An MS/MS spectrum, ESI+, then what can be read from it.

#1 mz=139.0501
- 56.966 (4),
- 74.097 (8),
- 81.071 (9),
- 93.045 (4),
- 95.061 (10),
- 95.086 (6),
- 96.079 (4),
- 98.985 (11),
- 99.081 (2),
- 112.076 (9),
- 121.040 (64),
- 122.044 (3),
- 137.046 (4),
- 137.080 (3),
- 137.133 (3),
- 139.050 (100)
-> Peaks explained: 121.040 C6H5N2O+, 95.061 C5H7N2+, 93.045 C5H5N2+. Ion C6H7N2O2+, likely [M+H]+ of C6H6N2O2; structure open. (p = 1.00). Eluted at 503 s.
Possible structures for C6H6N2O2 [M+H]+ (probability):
- 2-aminonicotinic acid, Nc1ncccc1C(=O)O (0.11)
- 4-aminonicotinic acid, Nc1ccncc1C(=O)O (0.06)
- Nicoxamat, O=C(NO)c1cccnc1 (0.05)
- other (0.78)

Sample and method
Sample origin: Streptomyces nojiriensis
Acquired on: Q Exactive HF
Preparation in this study: Culture extract analysed by LC-MS/MS on a Q Exactive HF; HPLC with UV detection at 310 and 420 nm; molecular networking on GNPS.
This injection: strain: JCM 3382; material: culture extract; genome: CP071139; genotype: wild type
Study: LC-MS/MS analaysis of Streptomyces nojiriensis JCM 3382 for secondary metabolite screening
